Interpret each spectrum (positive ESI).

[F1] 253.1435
235.1693 (0.02)
203.1794 (0.04)
175.1484 (0.01)
163.0753 (1.00) <C10H11O2+>
161.1324 (0.01)
147.1168 (0.02)
139.0754 (0.01)
135.1167 (0.01)
133.1010 (0.02)
131.1067 (0.03)
121.1010 (0.02)
119.0854 (0.01)
109.1012 (0.02)
107.0855 (0.02)
105.0335 (0.91) <C7H5O+>
95.0855 (0.02)
95.0492 (0.02)
93.0699 (0.01)
91.0542 (0.01)
81.0700 (0.02)
Annotation: Ion C14H21O4+, likely [M+H]+ of C14H20O4; structure open. (p = 1.00). Elutes at 9.5 min.
Ranked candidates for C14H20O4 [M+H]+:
0.09 1-(1-methoxypropan-2-yloxy)propan-2-yl benzoate, COCC(C)OCC(C)OC(=O)c1ccccc1
0.07 3-(3-methoxypropoxy)propyl benzoate, COCCCOCCCOC(=O)c1ccccc1
0.05 2-(2-methoxypropoxy)propyl benzoate, COC(C)COC(C)COC(=O)c1ccccc1
0.79 none of these

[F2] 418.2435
401.2167 (0.21) <C20H33O8+>
383.2065 (0.01)
347.1697 (0.01)
329.1592 (0.09)
326.0909 (0.02)
311.1487 (0.03)
255.1588 (0.06) <C14H23O4+>
201.1119 (1.00) <C10H17O4+>
183.1014 (0.28) <C10H15O3+>
147.0650 (0.29) <C6H11O4+>
129.0545 (0.60) <C6H9O3+>
111.0439 (0.57) <C6H7O2+>
101.0596 (0.25) <C5H9O2+>
83.0492 (0.05) <C5H7O+>
Annotation: Level 3: C20H32O8 | [M+NH4]+ | (AA-BD)2 cylic or isomer | O=C1CCCCC(=O)OCCCCOC(=O)CCCCC(=O)OCCCCO1. Elutes at 9.6 min.

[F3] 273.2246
273.2247 (1.00) <precursor>
255.2136 (0.01) <C16H31S+>
189.1309 (0.02) <C10H21OS+>
175.1150 (0.02) <C9H19OS+>
161.0995 (0.02) <C8H17OS+>
161.0809 (0.01)
147.0838 (0.01) <C7H15OS+>
133.0683 (0.01) <C6H13OS+>
129.0732 (0.02) <C7H13S+>
115.0577 (0.02) <C6H11S+>
111.1169 (0.04) <C8H15+>
109.1012 (0.03) <C8H13+>
105.0367 (0.02) <C4H9OS+>
101.0420 (0.02) <C5H9S+>
97.1012 (0.10) <C7H13+>
95.0855 (0.04) <C7H11+>
91.0213 (0.04) <C3H7OS+>
87.0264 (0.05) <C4H7S+>
85.1013 (0.04) <C6H13+>
83.0857 (0.11) <C6H11+>
81.0701 (0.04) <C6H9+>
77.0058 (0.07) <C2H5OS+>
Annotation: Ion C16H33OS+, likely [M+H]+ of C16H32OS; structure open. (p = 0.90). Elutes at 10.9 min.

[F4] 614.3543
175.1333 (0.11) <C9H19O3+>
149.0968 (0.12) <C10H13O+>
147.1172 (0.09) <C11H15+>
135.0808 (0.13) <C9H11O+>
133.1015 (0.15) <C10H13+>
133.0862 (0.10) <C6H13O3+>
131.0856 (0.12) <C10H11+>
121.1017 (0.10) <C9H13+>
119.0858 (0.18) <C9H11+>
117.0908 (0.24) <C6H13O2+>
115.0754 (1.00) <C6H11O2+>
109.1016 (0.11) <C8H13+>
109.0653 (0.11) <C7H9O+>
107.0858 (0.14) <C8H11+>
107.0495 (0.09) <C7H7O+>
99.0446 (0.10) <C5H7O2+>
97.0649 (0.29) <C6H9O+>
95.0860 (0.11) <C7H11+>
95.0495 (0.11) <C6H7O+>
93.0701 (0.13) <C7H9+>
89.0601 (0.10) <C4H9O2+>
81.0701 (0.18) <C6H9+>
Annotation: The ion is C26H57NNaO11S+. This ion alone may not settle the call. (p = 0.91). Elutes at 9.6 min.

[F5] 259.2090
259.2091 (1.00) <precursor>
189.1306 (0.01) <C10H21OS+>
175.1151 (0.02) <C9H19OS+>
161.0995 (0.02) <C8H17OS+>
147.0837 (0.02) <C7H15OS+>
133.0681 (0.03) <C6H13OS+>
129.0732 (0.01) <C7H13S+>
123.1168 (0.01) <C9H15+>
119.0526 (0.03) <C5H11OS+>
115.0576 (0.02) <C6H11S+>
111.1168 (0.04) <C8H15+>
109.1011 (0.02) <C8H13+>
105.0369 (0.03) <C4H9OS+>
101.0420 (0.02) <C5H9S+>
97.1012 (0.10) <C7H13+>
95.0856 (0.03) <C7H11+>
91.0212 (0.04) <C3H7OS+>
87.0264 (0.03) <C4H7S+>
85.1013 (0.04) <C6H13+>
83.0857 (0.12) <C6H11+>
81.0700 (0.03) <C6H9+>
77.0058 (0.09) <C2H5OS+>
Annotation: Ion C15H31OS+, likely [M+H]+ of C15H30OS; structure open. (p = 0.92). Elutes at 10.6 min.

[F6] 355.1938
355.1925 (0.13) <precursor>
337.1823 (0.22) <C19H29O3S+>
225.0577 (0.10) <C11H13O3S+>
199.0422 (0.24) <C9H11O3S+>
185.0268 (1.00) <C8H9O3S+>
171.0112 (0.32) <C7H7O3S+>
147.0806 (0.09) <C10H11O+>
144.0934 (0.09)
137.0421 (0.12) <C8H9S+>
133.0648 (0.10) <C9H9O+>
131.0856 (0.08) <C10H11+>
123.0263 (0.12) <C7H7S+>
121.0648 (0.12) <C8H9O+>
111.1169 (0.09) <C8H15+>
109.1013 (0.09) <C8H13+>
107.0492 (0.29) <C7H7O+>
105.0698 (0.10) <C8H9+>
97.1012 (0.32) <C7H13+>
95.0856 (0.13) <C7H11+>
91.0543 (0.11) <C7H7+>
83.0857 (0.37) <C6H11+>
81.0701 (0.12) <C6H9+>
Annotation: Ion formula probably C19H31O4S+. (p = 0.79). Elutes at 9.5 min.

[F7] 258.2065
241.1800 (0.02)
226.1802 (1.00) <C13H24NO2+>
223.1695 (0.03)
208.1696 (0.09) <C13H22NO+>
198.1851 (0.04)
191.1427 (0.02)
181.1588 (0.10) <C12H21O+>
180.1747 (0.24) <C12H22N+>
173.1326 (0.08) <C13H17+>
163.1482 (0.21) <C12H19+>
135.1167 (0.02)
131.0856 (0.02)
121.1012 (0.06) <C9H13+>
111.0804 (0.02)
109.1012 (0.02)
107.0855 (0.08) <C8H11+>
97.1012 (0.05) <C7H13+>
97.0648 (0.03)
95.0855 (0.07) <C7H11+>
93.0699 (0.04)
83.0856 (0.06) <C6H11+>
81.0701 (0.10) <C6H9+>
Annotation: The ion is C14H28NO3+. Likely class: Fatty Acyls. (p = 1.00). Elutes at 9.2 min.

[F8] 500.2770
359.2581 (1.00) <C23H35O3+>
201.1636 (0.11) <C15H21+>
173.1325 (0.07) <C13H17+>
159.1168 (0.10) <C12H15+>
147.1169 (0.07) <C11H15+>
145.1012 (0.14) <C11H13+>
133.1011 (0.14) <C10H13+>
131.0855 (0.24) <C10H11+>
129.0695 (0.08) <C10H9+>
129.0546 (0.14) <C6H9O3+>
121.1011 (0.12) <C9H13+>
119.0855 (0.21) <C9H11+>
117.0698 (0.16) <C9H9+>
109.1012 (0.08) <C8H13+>
107.0855 (0.16) <C8H11+>
105.0699 (0.19) <C8H9+>
97.0648 (0.07) <C6H9O+>
95.0855 (0.20) <C7H11+>
93.0699 (0.29) <C7H9+>
91.0542 (0.29) <C7H7+>
81.0700 (0.21) <C6H9+>
79.0544 (0.22) <C6H7+>
Annotation: Lipid: LPE 20:5 (C25H42NO7P, [M+H]+). Elutes at 9.8 min.

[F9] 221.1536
221.1536 (1.00) <precursor>
203.1431 (0.12) <C14H19O+>
193.1586 (0.36) <C13H21O+>
185.1324 (0.05) <C14H17+>
179.1430 (0.08) <C12H19O+>
170.1089 (0.03)
165.0910 (0.33) <C10H13O2+>
163.1117 (0.03) <C11H15O+>
161.1325 (0.02) <C12H17+>
153.0910 (0.29) <C9H13O2+>
147.0804 (0.06) <C10H11O+>
137.0961 (0.04) <C9H13O+>
135.1167 (0.03) <C10H15+>
135.0804 (0.04) <C9H11O+>
133.1011 (0.02) <C10H13+>
123.0804 (0.03) <C8H11O+>
121.1011 (0.02) <C9H13+>
119.0855 (0.05) <C9H11+>
109.1012 (0.04) <C8H13+>
107.0855 (0.10) <C8H11+>
95.0855 (0.03) <C7H11+>
93.0699 (0.02) <C7H9+>
Annotation: The ion is C14H21O2+. (p = 1.00). Elutes at 10.6 min.

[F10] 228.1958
228.1956 (0.15) <precursor>
211.1692 (0.10) <C13H23O2+>
193.1586 (0.33) <C13H21O+>
175.1481 (0.79) <C13H19+>
151.1481 (0.12) <C11H19+>
149.1325 (0.09) <C11H17+>
147.1168 (0.14) <C11H15+>
137.0960 (0.10)
135.1167 (0.08) <C10H15+>
133.1011 (0.25) <C10H13+>
123.1167 (0.08) <C9H15+>
119.0855 (0.21) <C9H11+>
111.0804 (0.12) <C7H11O+>
109.1011 (0.67) <C8H13+>
107.0855 (0.08) <C8H11+>
105.0698 (0.08) <C8H9+>
97.1012 (0.28) <C7H13+>
97.0648 (0.09) <C6H9O+>
95.0855 (1.00) <C7H11+>
93.0699 (0.12) <C7H9+>
83.0856 (0.36) <C6H11+>
81.0700 (0.42) <C6H9+>
Annotation: The ion is C13H26NO2+. Likely class: Fatty Acyls. (p = 1.00). Elutes at 10.3 min.

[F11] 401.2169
401.2178 (0.04) <precursor>
329.1595 (0.04)
311.1492 (0.02)
255.1590 (0.06) <C14H23O4+>
201.1121 (1.00) <C10H17O4+>
183.1016 (0.33) <C10H15O3+>
165.0910 (0.01)
147.0652 (0.38) <C6H11O4+>
129.0546 (0.69) <C6H9O3+>
119.0855 (0.01)
111.0441 (0.71) <C6H7O2+>
107.0855 (0.01)
101.0597 (0.37) <C5H9O2+>
83.0493 (0.10) <C5H7O+>
Annotation: The ion is C20H33O8+. Likely class: Carboxylic acids and derivatives. (p = 1.00). Elutes at 9.6 min.

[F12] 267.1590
217.1950 (0.02)
149.0597 (1.00) <C9H9O2+>
105.0335 (0.29) <C7H5O+>
95.0855 (0.01)
95.0491 (0.01)
89.0597 (0.01)
Annotation: The ion is C15H23O4+. Likely class: Benzene and substituted derivatives. (p = 1.00). Elutes at 10.1 min.

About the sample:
Source given for the study: environmental samples
Acquired on: Q Exactive
Study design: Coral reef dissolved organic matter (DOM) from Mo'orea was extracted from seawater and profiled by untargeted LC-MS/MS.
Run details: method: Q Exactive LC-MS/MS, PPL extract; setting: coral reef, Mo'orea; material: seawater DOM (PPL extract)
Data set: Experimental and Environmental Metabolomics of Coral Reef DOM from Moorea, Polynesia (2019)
